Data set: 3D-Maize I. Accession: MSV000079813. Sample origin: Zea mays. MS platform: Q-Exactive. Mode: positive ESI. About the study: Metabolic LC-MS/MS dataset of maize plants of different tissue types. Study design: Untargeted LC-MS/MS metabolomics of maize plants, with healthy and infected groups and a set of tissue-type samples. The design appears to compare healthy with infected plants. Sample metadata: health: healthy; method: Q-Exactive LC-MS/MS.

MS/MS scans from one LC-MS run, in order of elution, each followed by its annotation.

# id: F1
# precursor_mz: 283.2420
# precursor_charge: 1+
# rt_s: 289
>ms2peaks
81.0705, 141 C6H9+
95.0861, 160 C7H11+ (C14H20 lost)
97.1016, 188 C7H13+ (C14H18 lost)
109.1015, 96 C8H13+ (C13H18 lost)
121.1015, 86
123.1169, 161
133.1012, 178 C10H13+ (C11H18 lost)
135.1169, 106 C10H15+ (C11H16 lost)
145.1012, 107 C11H13+ (C10H18 lost)
147.1168, 150 C11H15+ (C10H16 lost)
149.1324, 98 C11H17+ (C10H14 lost)
159.1169, 256 C12H15+ (C9H16 lost)
161.1325, 141 C12H17+ (C9H14 lost)
173.1350, 203
175.1483, 74 C13H19+ (C8H12 lost)
187.1482, 255 C14H19+ (C7H12 lost)
201.1638, 158 C15H21+ (C6H10 lost)
283.2420, 1000 C21H31+ precursor
Annotation: Ion formula C21H31+; adduct and structure open. (p = 0.95).
Possible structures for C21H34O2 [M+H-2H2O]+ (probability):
- C=CC1CCC2C3C(O)CC4CC(O)CCC4(C)C3CCC12C 0.08
- C=CC1CCC2C3CCC4CC(O)CCC4(C)C3CC(O)C12C 0.08
- something else 0.84

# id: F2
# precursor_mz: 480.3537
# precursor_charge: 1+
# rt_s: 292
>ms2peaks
84.0450, 164 C4H6NO+
86.0606, 224 C4H8NO+
97.0289, 168 C5H5O2+
144.0655, 96 C6H10NO3+
186.0760, 140 C8H12NO4+
188.0918, 148 C8H14NO4+
204.0867, 137 C8H14NO5+
206.1023, 1000 C8H16NO5+
207.1058, 103
282.2787, 86 C18H36NO+ (C6H14O7 lost)
324.2896, 127
342.3004, 264 C20H40NO3+ (C4H10O5 lost)
426.3213, 163 C24H44NO5+ (3 H2O lost)
444.3319, 413 C24H46NO6+ (2 H2O lost)
445.3354, 147
462.3424, 872 C24H48NO7+ (H2O lost)
463.3458, 319
480.3531, 844 C24H50NO8+ precursor
Annotation: Ion C24H50NO8+, likely [M+H]+ of C24H49NO8; structure open. (p = 0.97)

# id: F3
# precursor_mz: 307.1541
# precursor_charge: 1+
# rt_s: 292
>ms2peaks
175.0389, 166 C10H7O3+ (C7H16O2 lost)
176.0423, 19
187.0389, 56
189.0546, 36 C11H9O3+ (C6H14O2 lost)
191.0337, 21
193.0495, 42 C10H9O4+ (C7H14O lost)
201.0545, 27
205.0494, 31 C11H9O4+ (C6H14O lost)
207.0652, 12
215.0701, 12
261.1481, 15
271.1326, 113 C17H19O3+ (2 H2O lost)
272.1361, 28
289.1432, 558 C17H21O4+ (H2O lost)
290.1464, 132
291.1489, 14
291.1950, 33
307.1537, 1000 C17H23O5+ precursor
Annotation: Ion C17H23O5+, likely [M+H]+ of C17H22O5; structure open. (p = 0.93)

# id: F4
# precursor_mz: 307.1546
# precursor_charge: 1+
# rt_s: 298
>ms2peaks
81.0706, 16
95.0859, 19
99.0807, 18
175.0389, 167 C10H7O3+ (C7H16O2 lost)
176.0421, 21
187.0389, 51
189.0545, 39 C11H9O3+ (C6H14O2 lost)
191.0341, 20
193.0495, 45 C10H9O4+ (C7H14O lost)
201.0543, 29
205.0492, 30 C11H9O4+ (C6H14O lost)
261.1481, 16
271.1326, 110 C17H19O3+ (2 H2O lost)
272.1362, 23
289.1432, 534 C17H21O4+ (H2O lost)
290.1466, 132
291.1948, 18
307.1538, 1000 C17H23O5+ precursor
Annotation: Ion C17H23O5+, likely [M+H]+ of C17H22O5; structure open. (p = 0.83)

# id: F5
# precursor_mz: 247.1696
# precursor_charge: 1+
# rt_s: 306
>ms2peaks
81.0705, 206 C6H9+ (C10H14O2 lost)
91.0548, 133 C7H7+ (C9H16O2 lost)
93.0704, 134 C7H9+ (C9H14O2 lost)
95.0860, 339 C7H11+ (C9H12O2 lost)
105.0703, 198 C8H9+ (C8H14O2 lost)
119.0858, 303 C9H11+ (C7H12O2 lost)
121.1015, 144
131.0856, 222 C10H11+ (C6H12O2 lost)
133.1013, 181 C10H13+ (C6H10O2 lost)
145.1012, 240 C11H13+ (C5H10O2 lost)
159.1169, 153 C12H15+ (C4H8O2 lost)
161.1326, 123 C12H17+ (C4H6O2 lost)
165.0910, 119 C10H13O2+ (C6H10 lost)
187.1481, 304 C14H19+ (C2H4O2 lost)
201.1638, 1000 C15H21+ (CH2O2 lost)
202.1671, 201
229.1587, 377 C16H21O+ (H2O lost)
247.1692, 580 C16H23O2+ precursor
Annotation: Ion C16H23O2+, likely [M+H]+ of C16H22O2; structure open. (p = 0.84).
Possible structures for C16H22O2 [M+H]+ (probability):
- C=C1CCCC2(C)CC3OC(=O)C4(CC4)C3CC12 0.30
- C=C1CC2CC3C(=C)CCCC3(C)CC2OC1=O 0.23
- C=C1C(=O)OC2CC3(C)CCCC4(CC4)C3CC12 0.11
- something else 0.36

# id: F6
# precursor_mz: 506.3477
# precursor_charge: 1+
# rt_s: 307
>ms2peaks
87.0446, 23
105.0703, 28
119.0857, 32
144.1019, 97 C7H14NO2+
161.1325, 57 C12H17+
162.1124, 21
218.1386, 36
236.1492, 1000 C10H22NO5+
237.1526, 134
313.1879, 22
331.1988, 161
332.2022, 37
488.3369, 191 C29H46NO5+ (H2O lost)
489.3404, 79
506.3476, 833 C29H48NO6+ precursor
Annotation: [M+H]+ of LDGTS 19:5, C29H47NO6 (rule-based lipid annotation). Double-bond position and branching are not determined.

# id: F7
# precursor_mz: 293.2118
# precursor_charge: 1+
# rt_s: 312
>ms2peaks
79.0549, 160 C6H7+
81.0705, 212 C6H9+
93.0704, 182 C7H9+
95.0496, 140 C6H7O+ (C12H22O2 lost)
95.0861, 195 C7H11+ (C11H18O3 lost)
107.0859, 224 C8H11+ (C10H18O3 lost)
109.1015, 167 C8H13+ (C10H16O3 lost)
119.0858, 126 C9H11+ (C9H18O3 lost)
121.1014, 186
125.0963, 176 C8H13O+ (C10H16O2 lost)
133.1013, 137 C10H13+ (C8H16O3 lost)
149.0962, 158 C10H13O+ (C8H16O2 lost)
151.1118, 1000 C10H15O+ (C8H14O2 lost)
152.1152, 114
177.1274, 137 C12H17O+ (C6H12O2 lost)
275.2005, 233 C18H27O2+ (H2O lost)
277.2160, 424
293.2110, 617 C18H29O3+ precursor
Annotation: Ion formula C18H29O3+; adduct and structure open. (p = 1.00)

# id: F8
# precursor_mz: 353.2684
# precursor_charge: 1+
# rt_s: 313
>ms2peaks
79.0548, 278 C6H7+
81.0705, 1000 C6H9+
93.0704, 448 C7H9+
95.0860, 980 C7H11+
97.1016, 281 C7H13+
99.0809, 711 C6H11O+
107.0859, 460 C8H11+
109.1015, 646 C8H13+
121.1013, 433
123.1169, 273
135.1169, 415 C10H15+
147.1168, 534 C11H15+
149.1325, 288 C11H17+
163.1481, 314 C12H19+ (C9H18O4 lost)
261.2211, 483 C18H29O+ (C3H8O3 lost)
279.2317, 330 C18H31O2+ (C3H6O2 lost)
336.3255, 266
353.2686, 641 C21H37O4+ precursor
Annotation: Ion formula C21H37O4+; adduct and structure open. (p = 1.00)
